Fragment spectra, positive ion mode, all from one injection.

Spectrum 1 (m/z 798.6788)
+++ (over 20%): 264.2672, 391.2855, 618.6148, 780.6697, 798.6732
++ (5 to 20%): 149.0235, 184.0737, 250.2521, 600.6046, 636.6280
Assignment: C47H92NO8+ fits the precursor and fragments; [M+H]+ of C47H91NO8. Structure not assigned. tR 494 s.
Assigned peaks: m/z 149.0235 C8H5O3+; m/z 250.2521 C17H32N+; m/z 391.2855 C24H39O4+; m/z 618.6148 C45H78+•; m/z 636.6280 C41H82NO3+; m/z 780.6697 C47H90NO7+ (H2O lost)

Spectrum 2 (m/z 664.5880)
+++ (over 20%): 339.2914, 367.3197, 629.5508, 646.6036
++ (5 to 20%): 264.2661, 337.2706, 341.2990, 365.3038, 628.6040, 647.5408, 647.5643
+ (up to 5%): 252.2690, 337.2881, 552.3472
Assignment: Lipid: DG 38:3 (C41H74O5, [M+NH4]+). tR 495 s.
Assigned peaks: m/z 252.2690 C17H34N+; m/z 337.2881 C25H37+; m/z 339.2914 C21H39O3+; m/z 365.3038 C23H41O3+; m/z 367.3197 C23H43O3+; m/z 629.5508 C41H73O4+ (H2O + NH3 lost); m/z 647.5643 C41H75O5+ (NH3 lost)

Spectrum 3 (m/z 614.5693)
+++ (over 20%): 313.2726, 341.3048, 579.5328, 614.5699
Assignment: Head-group and chain ions give diacylglycerol: DG 16:0_18:0, C37H72O5, [M+NH4]+. tR 505 s.
Assigned peaks: m/z 313.2726 C19H37O3+; m/z 341.3048 C21H41O3+; m/z 579.5328 C37H71O4+ (H2O + NH3 lost); m/z 614.5699 C37H76NO5+ (precursor)

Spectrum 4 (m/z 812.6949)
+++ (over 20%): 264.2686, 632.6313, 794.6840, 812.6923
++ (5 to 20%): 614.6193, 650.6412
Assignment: Ion C48H94NO8+, likely [M+H]+ of C48H93NO8; structure open. Likely class: Sphingolipids. tR 506 s.
Assigned peaks: m/z 264.2686 C18H34N+; m/z 794.6840 C48H92NO7+ (H2O lost); m/z 812.6923 C48H94NO8+ (precursor)

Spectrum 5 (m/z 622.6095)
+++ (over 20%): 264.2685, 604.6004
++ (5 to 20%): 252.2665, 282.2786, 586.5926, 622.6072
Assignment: Head-group and chain ions give ceramide: Cer 18:1;O2/22:0, C40H79NO3, [M+H]+. tR 508 s.
Assigned peaks: m/z 264.2685 C18H34N+; m/z 282.2786 C18H36NO+; m/z 586.5926 C40H76NO+ (2 H2O lost); m/z 604.6004 C40H78NO2+ (H2O lost)

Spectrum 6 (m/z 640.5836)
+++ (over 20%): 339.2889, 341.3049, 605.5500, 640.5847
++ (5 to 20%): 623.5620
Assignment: Fragments are those of a diacylglycerol. Mass fits DG 18:0_18:1, C39H74O5, as [M+NH4]+. Chain lengths come from the fragments; sn-positions and double-bond positions are open. tR 509 s.
Assigned peaks: m/z 339.2889 C21H39O3+; m/z 341.3049 C21H41O3+; m/z 605.5500 C39H73O4+ (H2O + NH3 lost); m/z 623.5620 C39H75O5+ (NH3 lost); m/z 640.5847 C39H78NO5+ (precursor)

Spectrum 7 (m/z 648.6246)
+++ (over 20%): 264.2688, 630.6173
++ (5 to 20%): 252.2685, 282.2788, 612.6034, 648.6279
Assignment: ceramide; Cer 18:1;O2/24:1; C42H81NO3; [M+H]+. tR 509 s.
Assigned peaks: m/z 252.2685 C17H34N+; m/z 264.2688 C18H34N+; m/z 282.2788 C18H36NO+; m/z 630.6173 C42H80NO2+ (H2O lost); m/z 648.6279 C42H82NO3+ (precursor)

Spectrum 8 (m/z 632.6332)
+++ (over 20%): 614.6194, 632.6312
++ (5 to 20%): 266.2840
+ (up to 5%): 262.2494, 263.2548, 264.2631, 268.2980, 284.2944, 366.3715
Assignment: No confident match or formula. tR 518 s.

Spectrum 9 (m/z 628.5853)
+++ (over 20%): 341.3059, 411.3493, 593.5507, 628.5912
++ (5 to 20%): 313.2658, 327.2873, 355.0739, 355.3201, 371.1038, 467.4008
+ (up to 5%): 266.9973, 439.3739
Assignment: Level 3: DG 17:0_18:0 | C38H74O5 | [M+NH4]+. tR 520 s.
Assigned peaks: m/z 341.3059 C21H41O3+; m/z 355.3201 C22H43O3+; m/z 593.5507 C38H73O4+ (H2O + NH3 lost); m/z 628.5912 C38H78NO5+ (precursor)

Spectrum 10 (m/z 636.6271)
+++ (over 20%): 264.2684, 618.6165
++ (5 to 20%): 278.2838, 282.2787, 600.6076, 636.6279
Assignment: Cer 18:1;O2/23:0, C41H81NO3, [M+H]+; ceramide by its class-specific fragments. tR 521 s.
Assigned peaks: m/z 264.2684 C18H34N+; m/z 278.2838 C19H36N+; m/z 282.2787 C18H36NO+; m/z 600.6076 C41H78NO+ (2 H2O lost); m/z 618.6165 C41H80NO2+ (H2O lost); m/z 636.6279 C41H82NO3+ (precursor)

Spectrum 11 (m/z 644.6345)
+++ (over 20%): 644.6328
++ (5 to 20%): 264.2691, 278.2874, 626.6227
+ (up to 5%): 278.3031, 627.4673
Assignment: The ion is C43H82NO2+. Likely class: Sphingolipids. tR 523 s.
Assigned peaks: m/z 264.2691 C18H34N+; m/z 626.6227 C43H80NO+ (H2O lost); m/z 644.6328 C43H82NO2+ (precursor)

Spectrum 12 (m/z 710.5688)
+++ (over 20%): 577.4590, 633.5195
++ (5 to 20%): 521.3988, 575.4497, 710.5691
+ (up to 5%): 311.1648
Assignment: No confident match or formula. tR 523 s.

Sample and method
Sample origin: Homo sapiens
Sample: clinical group: metabolic syndrome; material: plasma; time: visit 1
Title: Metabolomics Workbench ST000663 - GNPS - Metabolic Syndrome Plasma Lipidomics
